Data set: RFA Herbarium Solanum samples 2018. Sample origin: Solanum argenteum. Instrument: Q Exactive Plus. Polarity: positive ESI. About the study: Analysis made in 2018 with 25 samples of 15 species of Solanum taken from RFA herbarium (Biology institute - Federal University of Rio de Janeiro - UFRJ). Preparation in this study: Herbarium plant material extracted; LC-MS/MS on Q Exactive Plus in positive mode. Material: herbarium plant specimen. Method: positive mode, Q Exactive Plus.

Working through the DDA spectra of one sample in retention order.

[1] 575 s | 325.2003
- m/z:325.2000 h:100.00 assignment:C18H29O5+ precursor
- m/z:137.0958 h:28.12 assignment:C9H13O+ (C9H16O4 lost)
- m/z:189.1118 h:19.07 assignment:C9H17O4+ (C9H12O lost)
- m/z:307.1895 h:17.58 assignment:C18H27O4+ (H2O lost)
- m/z:289.1788 h:16.78 assignment:C18H25O3+ (2 H2O lost)
- m/z:139.0750 h:15.04 assignment:C8H11O2+ (C10H18O3 lost)
- m/z:125.0959 h:13.61 assignment:C8H13O+
- m/z:121.0647 h:10.41 assignment:C8H9O+
- m/z:97.1014 h:8.53 assignment:C7H13+
- m/z:157.0858 h:8.25 assignment:C8H13O3+ (C10H16O2 lost)
- m/z:95.0492 h:7.21 assignment:C6H7O+
- m/z:71.0496 h:5.24 assignment:C4H7O+
- m/z:109.1013 h:4.75 assignment:C8H13+
- m/z:113.0599 h:4.10 assignment:C6H9O2+
- m/z:57.0340 h:4.02 assignment:C3H5O+
- m/z:83.0494 h:4.01 assignment:C5H7O+
- m/z:153.0905 h:3.89 assignment:C9H13O2+ (C9H16O3 lost)
- m/z:67.0546 h:3.43 assignment:C5H7+
Result: The ion is C18H29O5+.

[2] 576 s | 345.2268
- m/z:309.2051 h:100.00 assignment:C18H29O4+ (2 H2O lost)
- m/z:291.1945 h:87.89 assignment:C18H27O3+ (3 H2O lost)
- m/z:273.1844 h:66.85 assignment:C18H25O2+ (H8O4 lost)
- m/z:203.1274 h:46.83 assignment:C10H19O4+ (C8H14O2 lost)
- m/z:121.1013 h:35.99 assignment:C9H13+
- m/z:327.2142 h:26.29
- m/z:211.1318 h:25.46 assignment:C12H19O3+ (C6H14O3 lost)
- m/z:139.1118 h:24.56 assignment:C9H15O+
- m/z:125.0961 h:21.25 assignment:C8H13O+
- m/z:189.1117 h:18.47 assignment:C9H17O4+ (C9H16O2 lost)
- m/z:328.2041 h:14.92
- m/z:255.1744 h:11.82 assignment:C18H23O+ (H10O5 lost)
- m/z:107.0857 h:9.96 assignment:C8H11+
- m/z:263.2003 h:9.92 assignment:C17H27O2+ (CH6O4 lost)
- m/z:193.1212 h:9.90
- m/z:81.0702 h:9.50 assignment:C6H9+
- m/z:93.0699 h:8.26 assignment:C7H9+
- m/z:95.0854 h:6.23 assignment:C7H11+
Result: C18H33O6+; most likely C18H32O6 as [M+H]+. No structure assigned.
Chance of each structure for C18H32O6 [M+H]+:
- delta14-9-PhytoF, CCC(O)C=CC(O)C1CC(O)C(CCCCCCCC(=O)O)O1 (13%)
- FA 18:2+4O, CCC(O)C1CC(O)C(C=CC(O)CCCCCCCC(=O)O)O1 (8%)
- delta10-13-PhytoF, CCC1OC(C(O)C=CC(O)CCCCCCCC(=O)O)CC1O (6%)
- delta14-10-PhytoF, CCC(O)C=CC1OC(C(O)CCCCCCCC(=O)O)CC1O (4%)
- not listed (69%)

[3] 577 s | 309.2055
- m/z:309.2042 h:100.00 assignment:C18H29O4+ precursor
- m/z:291.1945 h:88.62 assignment:C18H27O3+ (H2O lost)
- m/z:273.1841 h:52.64 assignment:C18H25O2+ (2 H2O lost)
- m/z:121.1011 h:36.99 assignment:C9H13+ (C9H16O4 lost)
- m/z:211.1322 h:23.91
- m/z:189.1120 h:17.19 assignment:C9H17O4+ (C9H12 lost)
- m/z:125.0958 h:16.21 assignment:C8H13O+ (C10H16O3 lost)
- m/z:255.1732 h:15.10 assignment:C18H23O+ (3 H2O lost)
- m/z:97.1012 h:12.37 assignment:C7H13+
- m/z:81.0700 h:9.04 assignment:C6H9+
- m/z:107.0854 h:8.92 assignment:C8H11+
- m/z:263.1991 h:8.59
- m/z:193.1220 h:8.53
- m/z:139.1113 h:7.75 assignment:C9H15O+ (C9H14O3 lost)
- m/z:175.1105 h:7.06
- m/z:135.1163 h:6.89 assignment:C10H15+ (C8H14O4 lost)
- m/z:93.0697 h:6.83 assignment:C7H9+
- m/z:83.0858 h:6.65 assignment:C6H11+
Result: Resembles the [M+H-2H2O]+ spectrum of FA 18:2;O3 (m/z 293.2111); the precursor differs by +O. That gives C18H29O4+. The link is tentative. Co-elutes with 2, which gives this ion as a fragment: possibly formed in the source.

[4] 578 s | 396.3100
- m/z:396.3095 h:100.00 assignment:C23H42NO4+ precursor
- m/z:124.1120 h:85.21 assignment:C8H14N+
- m/z:378.2050 h:16.27
- m/z:378.2991 h:6.15 assignment:C23H40NO3+ (H2O lost)
Result: Ion formula probably C23H42NO4+.

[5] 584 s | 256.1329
- m/z:105.0336 h:100.00 assignment:C7H5O+ (C9H13NO lost)
- m/z:256.1325 h:64.79 assignment:C16H18NO2+ precursor
- m/z:117.0699 h:50.15 assignment:C9H9+ (C7H9NO2 lost)
- m/z:134.0961 h:49.02 assignment:C9H12N+ (C7H6O2 lost)
- m/z:239.1479 h:28.25
- m/z:238.1219 h:20.86 assignment:C16H16NO+ (H2O lost)
- m/z:89.0599 h:16.85
- m/z:133.0855 h:14.18
- m/z:91.0543 h:13.78 assignment:C7H7+ (C9H11NO2 lost)
- m/z:239.1060 h:9.61 assignment:C16H15O2+ (NH3 lost)
- m/z:68.8838 h:5.47
- m/z:113.8621 h:4.19
Result: C16H18NO2+; most likely C16H17NO2 as [M+H]+. No structure assigned.
Chance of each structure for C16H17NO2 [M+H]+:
- N-Benzoyl-L-phenylalaninol, O=C(NC(CO)Cc1ccccc1)c1ccccc1 (15%)
- [(2S)-2-amino-3-phenylpropyl] benzoate, NC(COC(=O)c1ccccc1)Cc1ccccc1 (5%)
- not listed (80%)

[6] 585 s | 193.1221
- m/z:193.1219 h:100.00 assignment:C12H17O2+ precursor
- m/z:175.1113 h:59.81 assignment:C12H15O+ (H2O lost)
- m/z:147.1165 h:49.56 assignment:C11H15+ (CH2O2 lost)
- m/z:157.1008 h:25.07 assignment:C12H13+ (2 H2O lost)
- m/z:133.1009 h:13.83 assignment:C10H13+ (C2H4O2 lost)
- m/z:91.0544 h:7.26 assignment:C7H7+ (C5H10O2 lost)
- m/z:109.0650 h:6.92 assignment:C7H9O+ (C5H8O lost)
- m/z:161.0595 h:5.98
- m/z:119.0852 h:5.70 assignment:C9H11+ (C3H6O2 lost)
- m/z:149.0956 h:5.59 assignment:C10H13O+ (C2H4O lost)
- m/z:97.0650 h:5.55 assignment:C6H9O+ (C6H8O lost)
- m/z:165.1268 h:5.50 assignment:C11H17O+ (CO lost)
- m/z:176.0648 h:5.29
- m/z:95.0493 h:4.82 assignment:C6H7O+ (C6H10O lost)
- m/z:105.0698 h:4.31 assignment:C8H9+ (C4H8O2 lost)
- m/z:67.0546 h:4.28 assignment:C5H7+ (C7H10O2 lost)
- m/z:93.0699 h:4.15 assignment:C7H9+ (C5H8O2 lost)
- m/z:107.9598 h:3.98
Result: The ion is C12H17O2+.

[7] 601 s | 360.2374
- m/z:325.1999 h:100.00 assignment:C18H29O5+ (H2O + NH3 lost)
- m/z:343.2106 h:27.00 assignment:C18H31O6+ (NH3 lost)
- m/z:307.1897 h:21.40 assignment:C18H27O4+ (2 H2O + NH3 lost)
- m/z:139.0750 h:12.61 assignment:C8H11O2+
- m/z:189.1115 h:11.85 assignment:C9H17O4+ (C9H17NO2 lost)
- m/z:137.0958 h:11.55 assignment:C9H13O+
- m/z:113.0597 h:10.02 assignment:C6H9O2+
- m/z:289.1790 h:7.65 assignment:C18H25O3+ (H9NO3 lost)
- m/z:69.0339 h:6.80 assignment:C4H5O+
- m/z:235.1325 h:6.32
- m/z:157.0856 h:4.09 assignment:C8H13O3+
- m/z:217.1221 h:4.03
Result: The ion is C18H34NO6+.

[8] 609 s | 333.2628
- m/z:279.2311 h:100.00 assignment:C18H31O2+ (3 H2O lost)
- m/z:297.2416 h:51.07 assignment:C18H33O3+ (2 H2O lost)
- m/z:95.0857 h:19.93 assignment:C7H11+
- m/z:261.2204 h:19.69 assignment:C18H29O+ (H8O4 lost)
- m/z:81.0702 h:18.35 assignment:C6H9+
- m/z:109.1011 h:14.88 assignment:C8H13+
- m/z:123.1167 h:12.93 assignment:C9H15+
- m/z:67.0547 h:8.23 assignment:C5H7+
- m/z:243.2095 h:7.17 assignment:C18H27+ (H10O5 lost)
- m/z:121.1009 h:6.92 assignment:C9H13+
- m/z:137.1322 h:5.62 assignment:C10H17+ (C8H20O5 lost)
- m/z:83.0860 h:5.31 assignment:C6H11+
- m/z:161.1320 h:5.01 assignment:C12H17+ (C6H20O5 lost)
- m/z:135.1163 h:4.98 assignment:C10H15+ (C8H22O5 lost)
- m/z:147.1167 h:4.21 assignment:C11H15+ (C7H22O5 lost)
- m/z:97.1015 h:4.17 assignment:C7H13+
Result: C18H37O5+; most likely C18H36O5 as [M+H]+. No structure assigned.

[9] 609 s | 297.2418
- m/z:279.2311 h:100.00 assignment:C18H31O2+ (H2O lost)
- m/z:297.2416 h:43.09 assignment:C18H33O3+ precursor
- m/z:261.2206 h:21.61 assignment:C18H29O+ (2 H2O lost)
- m/z:95.0857 h:21.33 assignment:C7H11+
- m/z:109.1012 h:15.55 assignment:C8H13+ (C10H20O3 lost)
- m/z:81.0702 h:14.42 assignment:C6H9+
- m/z:123.1167 h:9.14 assignment:C9H15+ (C9H18O3 lost)
- m/z:243.2105 h:7.62 assignment:C18H27+ (3 H2O lost)
- m/z:67.0547 h:7.06 assignment:C5H7+
- m/z:135.1167 h:5.84 assignment:C10H15+ (C8H18O3 lost)
- m/z:121.1011 h:5.45 assignment:C9H13+ (C9H20O3 lost)
- m/z:137.1322 h:5.40 assignment:C10H17+ (C8H16O3 lost)
- m/z:161.1320 h:4.14 assignment:C12H17+ (C6H16O3 lost)
- m/z:69.0704 h:4.07 assignment:C5H9+
Result: The ion is C18H33O3+.

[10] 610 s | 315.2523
- m/z:279.2312 h:100.00 assignment:C18H31O2+ (2 H2O lost)
- m/z:297.2417 h:56.05 assignment:C18H33O3+ (H2O lost)
- m/z:261.2208 h:20.58 assignment:C18H29O+ (3 H2O lost)
- m/z:95.0858 h:19.49 assignment:C7H11+
- m/z:81.0702 h:14.62 assignment:C6H9+
- m/z:109.1012 h:14.25 assignment:C8H13+
- m/z:123.1168 h:10.36 assignment:C9H15+ (C9H20O4 lost)
- m/z:243.2103 h:7.21 assignment:C18H27+ (H8O4 lost)
- m/z:315.2524 h:6.99 assignment:C18H35O4+ precursor
- m/z:67.0547 h:6.56
- m/z:137.1323 h:6.45 assignment:C10H17+ (C8H18O4 lost)
- m/z:135.1166 h:5.97 assignment:C10H15+ (C8H20O4 lost)
- m/z:121.1011 h:5.61 assignment:C9H13+ (C9H22O4 lost)
- m/z:161.1322 h:4.24 assignment:C12H17+ (C6H18O4 lost)
- m/z:147.1165 h:4.18 assignment:C11H15+ (C7H20O4 lost)
Result: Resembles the [M+H]+ spectrum of FA 18:2;O (m/z 297.2424); the precursor differs by +H2O. That gives C18H35O4+. Treat the relationship as a lead only.

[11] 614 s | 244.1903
- m/z:226.1796 h:100.00 assignment:C13H24NO2+ (H2O lost)
- m/z:180.1745 h:11.04 assignment:C12H22N+ (CH2O2 + H2O lost)
- m/z:163.1472 h:6.27 assignment:C12H19+ (CH7NO3 lost)
- m/z:198.1848 h:4.50 assignment:C12H24NO+ (CH2O2 lost)
Result: C13H26NO3+; most likely C13H25NO3 as [M+H]+. No structure assigned.
Chance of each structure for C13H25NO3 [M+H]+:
- 13-amino-13-oxotridecanoic acid, NC(=O)CCCCCCCCCCCC(=O)O (in silico) (21%)
- not listed (79%)

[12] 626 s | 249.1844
- m/z:249.1841 h:100.00 assignment:C16H25O2+ precursor
- m/z:121.1011 h:35.38 assignment:C9H13+ (C7H12O2 lost)
- m/z:93.0701 h:15.06 assignment:C7H9+ (C9H16O2 lost)
- m/z:107.0855 h:14.64 assignment:C8H11+ (C8H14O2 lost)
- m/z:135.1165 h:13.39 assignment:C10H15+ (C6H10O2 lost)
- m/z:231.1738 h:9.63 assignment:C16H23O+ (H2O lost)
- m/z:81.0702 h:7.92 assignment:C6H9+ (C10H16O2 lost)
- m/z:137.0958 h:7.89 assignment:C9H13O+ (C7H12O lost)
- m/z:95.0857 h:6.76 assignment:C7H11+ (C9H14O2 lost)
- m/z:67.0547 h:6.26 assignment:C5H7+ (C11H18O2 lost)
- m/z:133.1010 h:6.09 assignment:C10H13+ (C6H12O2 lost)
- m/z:153.0906 h:5.71 assignment:C9H13O2+ (C7H12 lost)
- m/z:213.1628 h:5.53 assignment:C16H21+ (2 H2O lost)
- m/z:79.0546 h:5.03 assignment:C6H7+ (C10H18O2 lost)
- m/z:151.1112 h:4.50 assignment:C10H15O+ (C6H10O lost)
- m/z:119.0855 h:4.49 assignment:C9H11+ (C7H14O2 lost)
- m/z:149.0957 h:4.36 assignment:C10H13O+ (C6H12O lost)
- m/z:147.1165 h:3.96 assignment:C11H15+ (C5H10O2 lost)
Result: The ion is C16H25O2+.

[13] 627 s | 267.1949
- m/z:249.1842 h:100.00 assignment:C16H25O2+ (H2O lost)
- m/z:267.1947 h:47.02 assignment:C16H27O3+ precursor
- m/z:137.0959 h:19.60 assignment:C9H13O+ (C7H14O2 lost)
- m/z:121.1011 h:18.64 assignment:C9H13+ (C7H14O3 lost)
- m/z:231.1739 h:18.13 assignment:C16H23O+ (2 H2O lost)
- m/z:151.1114 h:17.68 assignment:C10H15O+ (C6H12O2 lost)
- m/z:213.1631 h:11.54 assignment:C16H21+ (3 H2O lost)
- m/z:133.1008 h:10.85 assignment:C10H13+ (C6H14O3 lost)
- m/z:135.1165 h:8.30 assignment:C10H15+ (C6H12O3 lost)
- m/z:83.0858 h:6.73 assignment:C6H11+ (C10H16O3 lost)
- m/z:153.0908 h:6.50
- m/z:107.0856 h:6.30 assignment:C8H11+ (C8H16O3 lost)
- m/z:95.0858 h:5.69 assignment:C7H11+ (C9H16O3 lost)
- m/z:149.0958 h:5.61 assignment:C10H13O+ (C6H14O2 lost)
- m/z:203.1792 h:5.59 assignment:C15H23+ (CH2O2 + H2O lost)
- m/z:147.1165 h:5.48 assignment:C11H15+ (C5H12O3 lost)
- m/z:93.0702 h:5.37 assignment:C7H9+ (C9H18O3 lost)
- m/z:81.0702 h:4.80 assignment:C6H9+ (C10H18O3 lost)
Result: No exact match. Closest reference: FA 18:2;O ([M+H]+ 297.2424), shifted by -30.0470 (-C2H6). Ion C16H27O3+, neutral C16H26O3. The scaffold is a hypothesis.

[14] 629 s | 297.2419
- m/z:297.2417 h:100.00 assignment:C18H33O3+ precursor
- m/z:279.2310 h:89.55 assignment:C18H31O2+ (H2O lost)
- m/z:95.0858 h:32.57 assignment:C7H11+
- m/z:81.0703 h:24.17 assignment:C6H9+
- m/z:261.2210 h:20.58 assignment:C18H29O+ (2 H2O lost)
- m/z:109.1014 h:20.48 assignment:C8H13+ (C10H20O3 lost)
- m/z:123.1167 h:9.15 assignment:C9H15+ (C9H18O3 lost)
- m/z:107.0855 h:8.10 assignment:C8H11+ (C10H22O3 lost)
- m/z:67.0545 h:7.85 assignment:C5H7+
- m/z:163.1478 h:7.62 assignment:C12H19+ (C6H14O3 lost)
- m/z:121.1011 h:7.45 assignment:C9H13+ (C9H20O3 lost)
- m/z:83.0858 h:5.98 assignment:C6H11+
- m/z:69.0703 h:5.93 assignment:C5H9+
- m/z:135.1168 h:5.88 assignment:C10H15+ (C8H18O3 lost)
- m/z:149.1323 h:5.78 assignment:C11H17+ (C7H16O3 lost)
- m/z:97.1014 h:5.77 assignment:C7H13+
- m/z:131.0852 h:5.26 assignment:C10H11+ (C8H22O3 lost)
- m/z:93.0702 h:5.19 assignment:C7H9+
Result: The ion is C18H33O3+.

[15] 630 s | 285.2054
- m/z:249.1842 h:100.00 assignment:C16H25O2+ (2 H2O lost)
- m/z:267.1944 h:16.11 assignment:C16H27O3+ (H2O lost)
- m/z:285.2054 h:14.56 assignment:C16H29O4+ precursor
- m/z:121.1011 h:12.56 assignment:C9H13+ (C7H16O4 lost)
- m/z:93.0701 h:8.48 assignment:C7H9+ (C9H20O4 lost)
- m/z:231.1738 h:8.38 assignment:C16H23O+ (3 H2O lost)
- m/z:213.1635 h:6.95 assignment:C16H21+ (H8O4 lost)
- m/z:107.0857 h:6.40 assignment:C8H11+ (C8H18O4 lost)
- m/z:135.1167 h:5.91 assignment:C10H15+ (C6H14O4 lost)
- m/z:147.1168 h:5.30 assignment:C11H15+ (C5H14O4 lost)
- m/z:133.1009 h:4.06 assignment:C10H13+ (C6H16O4 lost)
Result: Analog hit: FA 18:2;O3 | [M+H-H2O]+ | delta -26.0157 | -C2H2. That gives C16H29O4+. The scaffold is a hypothesis.

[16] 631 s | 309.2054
- m/z:291.1947 h:100.00 assignment:C18H27O3+ (H2O lost)
- m/z:273.1843 h:67.33 assignment:C18H25O2+ (2 H2O lost)
- m/z:309.2048 h:33.59 assignment:C18H29O4+ precursor
- m/z:263.2009 h:10.39 assignment:C17H27O2+ (CH2O2 lost)
- m/z:223.1327 h:9.66
- m/z:245.1899 h:8.48 assignment:C17H25O+ (CH2O2 + H2O lost)
- m/z:123.0805 h:6.95
- m/z:81.0703 h:5.68 assignment:C6H9+
- m/z:255.1736 h:5.65 assignment:C18H23O+ (3 H2O lost)
- m/z:125.0960 h:5.46
- m/z:268.0660 h:4.84
- m/z:119.0851 h:4.60 assignment:C9H11+ (C9H18O4 lost)
- m/z:133.1010 h:4.58 assignment:C10H13+ (C8H16O4 lost)
- m/z:219.1378 h:4.47
- m/z:107.0854 h:4.26 assignment:C8H11+
- m/z:163.1113 h:4.24 assignment:C11H15O+ (C7H14O3 lost)
- m/z:105.0698 h:4.22 assignment:C8H9+
- m/z:161.0968 h:4.06
Result: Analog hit: Dehydrocholic acid | CC(CCC(=O)O)C1CCC2C3C(=O)CC4CC(=O)CCC4(C)C3CC(=O)C12C | [M+H-H2O]+ | delta -76.0313 | -C6H4. Ion formula C18H29O4+. The scaffold is a hypothesis.

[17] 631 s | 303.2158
- m/z:249.1842 h:100.00 assignment:C16H25O2+ (3 H2O lost)
- m/z:267.1942 h:24.07 assignment:C16H27O3+ (2 H2O lost)
- m/z:231.1735 h:8.04 assignment:C16H23O+ (H8O4 lost)
- m/z:285.2053 h:6.86 assignment:C16H29O4+ (H2O lost)
- m/z:285.1485 h:6.63
- m/z:121.1007 h:6.45 assignment:C9H13+ (C7H18O5 lost)
- m/z:256.8865 h:5.51
- m/z:226.8938 h:5.20
- m/z:280.8678 h:4.84
Result: C16H31O5+; most likely C16H30O5 as [M+H]+. No structure assigned. Class: Fatty Acyls.
Chance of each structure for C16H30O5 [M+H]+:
- CC(O)CCC1C(O)CC(O)C1CCCCCCC(=O)O (7%)
- xi-8-Hydroxyhexadecanedioic acid, O=C(O)CCCCCCCC(O)CCCCCCC(=O)O (3%)
- not listed (90%)

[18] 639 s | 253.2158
- m/z:253.2157 h:100.00 assignment:C16H29O2+ precursor
- m/z:217.1946 h:83.06 assignment:C16H25+ (2 H2O lost)
- m/z:235.2051 h:72.75 assignment:C16H27O+ (H2O lost)
- m/z:97.1014 h:68.36 assignment:C7H13+ (C9H16O2 lost)
- m/z:83.0859 h:67.77 assignment:C6H11+ (C10H18O2 lost)
- m/z:69.0703 h:56.84 assignment:C5H9+ (C11H20O2 lost)
- m/z:95.0858 h:45.70 assignment:C7H11+ (C9H18O2 lost)
- m/z:135.1165 h:45.46 assignment:C10H15+ (C6H14O2 lost)
- m/z:121.1011 h:40.50 assignment:C9H13+ (C7H16O2 lost)
- m/z:81.0702 h:39.26 assignment:C6H9+ (C10H20O2 lost)
- m/z:111.1169 h:35.82 assignment:C8H15+ (C8H14O2 lost)
- m/z:109.1012 h:30.18 assignment:C8H13+ (C8H16O2 lost)
- m/z:161.1320 h:22.16
- m/z:147.1164 h:20.37
- m/z:133.1010 h:19.87 assignment:C10H13+ (C6H16O2 lost)
- m/z:123.1167 h:19.46 assignment:C9H15+ (C7H14O2 lost)
- m/z:193.1947 h:16.72 assignment:C14H25+ (C2H4O2 lost)
- m/z:137.1321 h:16.70 assignment:C10H17+ (C6H12O2 lost)
Result: The ion is C16H29O2+.

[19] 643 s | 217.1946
- m/z:217.1945 h:100.00 assignment:C16H25+ precursor
- m/z:135.1165 h:12.21 assignment:C10H15+ (C6H10 lost)
- m/z:121.1011 h:11.65 assignment:C9H13+ (C7H12 lost)
- m/z:147.1165 h:10.88 assignment:C11H15+ (C5H10 lost)
- m/z:161.1321 h:10.39 assignment:C12H17+ (C4H8 lost)
- m/z:133.1008 h:10.11 assignment:C10H13+ (C6H12 lost)
- m/z:119.0854 h:6.21 assignment:C9H11+ (C7H14 lost)
- m/z:95.0858 h:6.06 assignment:C7H11+ (C9H14 lost)
- m/z:175.1477 h:5.40 assignment:C13H19+ (C3H6 lost)
- m/z:109.1013 h:4.76 assignment:C8H13+ (C8H12 lost)
- m/z:107.0856 h:3.67 assignment:C8H11+ (C8H14 lost)
- m/z:81.0703 h:3.43 assignment:C6H9+ (C10H16 lost)
- m/z:149.1326 h:3.23 assignment:C11H17+ (C5H8 lost)
- m/z:105.0699 h:3.18 assignment:C8H9+ (C8H16 lost)
- m/z:123.1168 h:2.76 assignment:C9H15+ (C7H10 lost)
- m/z:93.0702 h:2.66 assignment:C7H9+ (C9H16 lost)
- m/z:189.1635 h:2.48 assignment:C14H21+ (C2H4 lost)
- m/z:57.0705 h:2.40 assignment:C4H9+ (C12H16 lost)
Result: The ion is C16H25+.

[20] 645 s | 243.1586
- m/z:243.1582 h:100.00 assignment:C13H23O4+ precursor
- m/z:161.1321 h:31.96 assignment:C12H17+ (CH6O4 lost)
- m/z:179.1425 h:28.66 assignment:C12H19O+ (CH2O2 + H2O lost)
- m/z:189.1270 h:13.40 assignment:C13H17O+ (3 H2O lost)
- m/z:207.1375 h:9.12 assignment:C13H19O2+ (2 H2O lost)
- m/z:95.0857 h:8.65 assignment:C7H11+ (C6H12O4 lost)
- m/z:137.1321 h:7.62 assignment:C10H17+ (C3H6O4 lost)
- m/z:171.1163 h:6.14 assignment:C13H15+ (H8O4 lost)
- m/z:119.0853 h:4.99 assignment:C9H11+ (C4H12O4 lost)
- m/z:81.0703 h:4.86 assignment:C6H9+ (C7H14O4 lost)
- m/z:123.0801 h:4.10 assignment:C8H11O+ (C5H12O3 lost)
- m/z:133.1011 h:3.93 assignment:C10H13+ (C3H10O4 lost)
- m/z:225.1465 h:3.92
- m/z:83.0859 h:3.69 assignment:C6H11+ (C7H12O4 lost)
- m/z:121.1013 h:2.89 assignment:C9H13+ (C4H10O4 lost)
- m/z:147.1165 h:2.62 assignment:C11H15+ (C2H8O4 lost)
- m/z:105.0703 h:2.59 assignment:C8H9+ (C5H14O4 lost)
- m/z:135.1163 h:2.59 assignment:C10H15+ (C3H8O4 lost)
Result: Level 3: related to the [M+H]+ ion of Dodecanedioic acid, O=C(O)CCCCCCCCCCC(=O)O, with +C (+12.0000 Da). Likely C13H22O4, observed as [M+H]+. The link is tentative.

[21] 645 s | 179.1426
- m/z:179.1425 h:100.00 assignment:C12H19O+ precursor
- m/z:161.1320 h:49.07 assignment:C12H17+ (H2O lost)
- m/z:155.9745 h:20.65
- m/z:95.0857 h:15.54 assignment:C7H11+ (C5H8O lost)
- m/z:135.1166 h:15.01 assignment:C10H15+ (C2H4O lost)
- m/z:81.0702 h:11.26 assignment:C6H9+ (C6H10O lost)
- m/z:133.1008 h:10.74 assignment:C10H13+ (C2H6O lost)
- m/z:119.0854 h:10.41 assignment:C9H11+ (C3H8O lost)
- m/z:121.1011 h:8.29 assignment:C9H13+ (C3H6O lost)
- m/z:107.0854 h:6.55 assignment:C8H11+ (C4H8O lost)
- m/z:105.0701 h:5.73 assignment:C8H9+ (C4H10O lost)
- m/z:67.0546 h:5.02 assignment:C5H7+ (C7H12O lost)
- m/z:93.0704 h:4.39 assignment:C7H9+ (C5H10O lost)
- m/z:91.0544 h:3.46 assignment:C7H7+ (C5H12O lost)
- m/z:97.0647 h:2.89 assignment:C6H9O+ (C6H10 lost)
- m/z:147.0436 h:2.83
- m/z:161.0593 h:2.68
- m/z:109.1012 h:2.49 assignment:C8H13+ (C4H6O lost)
Result: The ion is C12H19O+. Possibly an in-source product of 20.

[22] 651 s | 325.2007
- m/z:307.1896 h:100.00 assignment:C18H27O4+ (H2O lost)
- m/z:289.1790 h:41.92 assignment:C18H25O3+ (2 H2O lost)
- m/z:325.2021 h:25.46 assignment:C18H29O5+ precursor
- m/z:125.0957 h:9.05 assignment:C8H13O+
- m/z:121.0647 h:7.69 assignment:C8H9O+
- m/z:171.1017 h:7.07
- m/z:137.0959 h:6.76 assignment:C9H13O+ (C9H16O4 lost)
- m/z:107.0855 h:5.80 assignment:C8H11+
- m/z:109.1013 h:5.55 assignment:C8H13+
- m/z:243.1741 h:5.52
- m/z:97.1015 h:5.46 assignment:C7H13+
- m/z:261.1848 h:5.18 assignment:C17H25O2+ (CH2O2 + H2O lost)
- m/z:163.0752 h:5.13
- m/z:83.0607 h:4.85
- m/z:93.0699 h:4.76 assignment:C7H9+
- m/z:271.1689 h:4.74 assignment:C18H23O2+ (3 H2O lost)
- m/z:289.1250 h:4.60
- m/z:153.0905 h:4.21
Result: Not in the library, but it fragments like FA 18:3;O2 offset by +13.9793 = +O -H2. That gives C18H28O5 ([M+H]+). The scaffold is a hypothesis.

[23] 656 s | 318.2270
- m/z:237.1843 h:100.00 assignment:C15H25O2+ (CH7NO3 lost)
- m/z:219.1738 h:22.73 assignment:C15H23O+ (CH9NO4 lost)
- m/z:201.1634 h:19.04 assignment:C15H21+ (CH11NO5 lost)
- m/z:283.1898 h:16.00 assignment:C16H27O4+ (H2O + NH3 lost)
- m/z:265.1791 h:13.87 assignment:C16H25O3+ (2 H2O + NH3 lost)
- m/z:301.1997 h:11.16 assignment:C16H29O5+ (NH3 lost)
- m/z:109.1014 h:6.48 assignment:C8H13+
- m/z:95.0858 h:6.24 assignment:C7H11+
- m/z:81.0702 h:5.28 assignment:C6H9+
- m/z:135.1163 h:4.21 assignment:C10H15+ (C6H17NO5 lost)
Result: The ion is C16H32NO5+.

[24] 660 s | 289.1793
- m/z:137.0958 h:100.00 assignment:C9H13O+ (C9H12O2 lost)
- m/z:289.1787 h:79.30 assignment:C18H25O3+ precursor
- m/z:205.1218 h:31.81 assignment:C13H17O2+ (C5H8O lost)
- m/z:135.0802 h:29.32 assignment:C9H11O+ (C9H14O2 lost)
- m/z:153.0907 h:26.73 assignment:C9H13O2+ (C9H12O lost)
- m/z:271.1684 h:23.08 assignment:C18H23O2+ (H2O lost)
- m/z:95.0857 h:19.78 assignment:C7H11+ (C11H14O3 lost)
- m/z:229.1575 h:16.32
- m/z:121.0646 h:15.21 assignment:C8H9O+ (C10H16O2 lost)
- m/z:231.1373 h:13.10 assignment:C15H19O2+ (C3H6O lost)
- m/z:93.0702 h:13.07 assignment:C7H9+ (C11H16O3 lost)
- m/z:163.1113 h:9.08 assignment:C11H15O+ (C7H10O2 lost)
- m/z:145.1006 h:7.10 assignment:C11H13+ (C7H12O3 lost)
- m/z:253.1466 h:6.61
- m/z:111.0803 h:6.03 assignment:C7H11O+ (C11H14O2 lost)
- m/z:83.0493 h:5.63 assignment:C5H7O+
- m/z:109.0646 h:5.40 assignment:C7H9O+ (C11H16O2 lost)
- m/z:187.1117 h:5.39 assignment:C13H15O+ (C5H10O2 lost)
Result: The ion is C18H25O3+.

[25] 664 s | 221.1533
- m/z:221.1531 h:100.00 assignment:C14H21O2+ precursor
- m/z:93.0701 h:50.83 assignment:C7H9+ (C7H12O2 lost)
- m/z:203.1426 h:40.53 assignment:C14H19O+ (H2O lost)
- m/z:185.1321 h:22.12 assignment:C14H17+ (2 H2O lost)
- m/z:175.1476 h:19.67 assignment:C13H19+ (CH2O2 lost)
- m/z:119.0855 h:18.73 assignment:C9H11+ (C5H10O2 lost)
- m/z:137.0958 h:16.65 assignment:C9H13O+ (C5H8O lost)
- m/z:67.0547 h:13.46 assignment:C5H7+ (C9H14O2 lost)
- m/z:121.1009 h:11.62 assignment:C9H13+ (C5H8O2 lost)
- m/z:79.0546 h:11.40 assignment:C6H7+ (C8H14O2 lost)
- m/z:123.0803 h:11.24 assignment:C8H11O+ (C6H10O lost)
- m/z:161.1321 h:10.14 assignment:C12H17+ (C2H4O2 lost)
- m/z:107.0856 h:9.34 assignment:C8H11+ (C6H10O2 lost)
- m/z:95.0855 h:8.00 assignment:C7H11+ (C7H10O2 lost)
- m/z:81.0703 h:6.52 assignment:C6H9+ (C8H12O2 lost)
- m/z:91.0546 h:6.43 assignment:C7H7+ (C7H14O2 lost)
- m/z:175.1116 h:4.17 assignment:C12H15O+ (C2H6O lost)
- m/z:83.0857 h:4.10 assignment:C6H11+ (C8H10O2 lost)
Result: The ion is C14H21O2+.

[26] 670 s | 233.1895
- m/z:233.1893 h:100.00 assignment:C16H25O+ precursor
- m/z:215.1789 h:16.63 assignment:C16H23+ (H2O lost)
- m/z:121.1011 h:14.79 assignment:C9H13+ (C7H12O lost)
- m/z:107.0858 h:11.40 assignment:C8H11+ (C8H14O lost)
- m/z:95.0858 h:9.09 assignment:C7H11+ (C9H14O lost)
- m/z:93.0702 h:7.93 assignment:C7H9+ (C9H16O lost)
- m/z:133.1006 h:7.64 assignment:C10H13+ (C6H12O lost)
- m/z:81.0701 h:7.01 assignment:C6H9+ (C10H16O lost)
- m/z:145.1010 h:6.88 assignment:C11H13+ (C5H12O lost)
- m/z:119.0856 h:6.38 assignment:C9H11+ (C7H14O lost)
- m/z:135.1163 h:6.20 assignment:C10H15+ (C6H10O lost)
- m/z:109.1010 h:5.81 assignment:C8H13+ (C8H12O lost)
- m/z:159.1160 h:5.69 assignment:C12H15+ (C4H10O lost)
- m/z:187.1481 h:4.96 assignment:C14H19+ (C2H6O lost)
- m/z:205.1215 h:4.36
- m/z:177.0907 h:4.31
- m/z:67.0546 h:4.24 assignment:C5H7+ (C11H18O lost)
- m/z:147.1160 h:4.23 assignment:C11H15+ (C5H10O lost)
Result: The ion is C16H25O+.

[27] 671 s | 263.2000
- m/z:263.1998 h:100.00 assignment:C17H27O2+ precursor
- m/z:121.1011 h:33.18 assignment:C9H13+ (C8H14O2 lost)
- m/z:135.1166 h:18.52 assignment:C10H15+ (C7H12O2 lost)
- m/z:107.0856 h:10.77 assignment:C8H11+ (C9H16O2 lost)
- m/z:93.0701 h:10.72 assignment:C7H9+ (C10H18O2 lost)
- m/z:81.0702 h:6.77 assignment:C6H9+ (C11H18O2 lost)
- m/z:67.0547 h:6.30 assignment:C5H7+ (C12H20O2 lost)
- m/z:245.1891 h:5.54 assignment:C17H25O+ (H2O lost)
- m/z:95.0857 h:5.47 assignment:C7H11+ (C10H16O2 lost)
- m/z:149.1323 h:3.85 assignment:C11H17+ (C6H10O2 lost)
- m/z:181.1216 h:3.81 assignment:C11H17O2+ (C6H10 lost)
- m/z:79.0547 h:3.79 assignment:C6H7+ (C11H20O2 lost)
- m/z:227.1788 h:3.66 assignment:C17H23+ (2 H2O lost)
- m/z:163.1110 h:3.41 assignment:C11H15O+ (C6H12O lost)
- m/z:149.0959 h:3.40 assignment:C10H13O+ (C7H14O lost)
- m/z:167.1066 h:2.72 assignment:C10H15O2+ (C7H12 lost)
- m/z:119.0853 h:2.45 assignment:C9H11+ (C8H16O2 lost)
- m/z:133.1012 h:2.40 assignment:C10H13+ (C7H14O2 lost)
Result: The ion is C17H27O2+.

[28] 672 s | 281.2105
- m/z:263.2000 h:100.00 assignment:C17H27O2+ (H2O lost)
- m/z:281.2107 h:59.57 assignment:C17H29O3+ precursor
- m/z:121.1012 h:20.48 assignment:C9H13+ (C8H16O3 lost)
- m/z:135.1169 h:15.19 assignment:C10H15+ (C7H14O3 lost)
- m/z:137.0961 h:14.87 assignment:C9H13O+ (C8H16O2 lost)
- m/z:227.1783 h:12.17 assignment:C17H23+ (3 H2O lost)
- m/z:151.1116 h:11.50 assignment:C10H15O+ (C7H14O2 lost)
- m/z:245.1891 h:10.93 assignment:C17H25O+ (2 H2O lost)
- m/z:147.1165 h:10.30 assignment:C11H15+ (C6H14O3 lost)
- m/z:133.1008 h:10.10 assignment:C10H13+ (C7H16O3 lost)
- m/z:81.0701 h:9.20 assignment:C6H9+
- m/z:144.0437 h:9.13
- m/z:83.0857 h:8.11 assignment:C6H11+ (C11H18O3 lost)
- m/z:95.0857 h:7.76 assignment:C7H11+ (C10H18O3 lost)
- m/z:107.0857 h:7.26 assignment:C8H11+ (C9H18O3 lost)
- m/z:153.0905 h:6.16
- m/z:93.0702 h:5.60 assignment:C7H9+ (C10H20O3 lost)
- m/z:67.0546 h:5.34 assignment:C5H7+
Result: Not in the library, but it fragments like FA 18:2;O offset by -16.0313 = -CH4. So [M+H]+ of C17H28O3. Treat the relationship as a lead only.

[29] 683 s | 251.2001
- m/z:251.2009 h:100.00 assignment:C16H27O2+ precursor
- m/z:95.0857 h:91.21 assignment:C7H11+ (C9H16O2 lost)
- m/z:81.0702 h:82.13 assignment:C6H9+ (C10H18O2 lost)
- m/z:67.0547 h:58.40 assignment:C5H7+ (C11H20O2 lost)
- m/z:109.1012 h:55.32 assignment:C8H13+ (C8H14O2 lost)
- m/z:215.1789 h:37.67 assignment:C16H23+ (2 H2O lost)
- m/z:121.1011 h:35.77 assignment:C9H13+ (C7H14O2 lost)
- m/z:133.1009 h:32.13 assignment:C10H13+ (C6H14O2 lost)
- m/z:135.1165 h:30.22 assignment:C10H15+ (C6H12O2 lost)
- m/z:123.1167 h:28.88 assignment:C9H15+ (C7H12O2 lost)
- m/z:233.1891 h:26.39 assignment:C16H25O+ (H2O lost)
- m/z:107.0857 h:18.64 assignment:C8H11+ (C8H16O2 lost)
- m/z:83.0859 h:17.91 assignment:C6H11+ (C10H16O2 lost)
- m/z:151.1110 h:17.19 assignment:C10H15O+ (C6H12O lost)
- m/z:111.0804 h:14.07 assignment:C7H11O+ (C9H16O lost)
- m/z:149.1320 h:13.66 assignment:C11H17+ (C5H10O2 lost)
- m/z:137.0958 h:13.06 assignment:C9H13O+ (C7H14O lost)
- m/z:119.0856 h:12.52 assignment:C9H11+ (C7H16O2 lost)
Result: The ion is C16H27O2+. Class: Fatty Acyls.
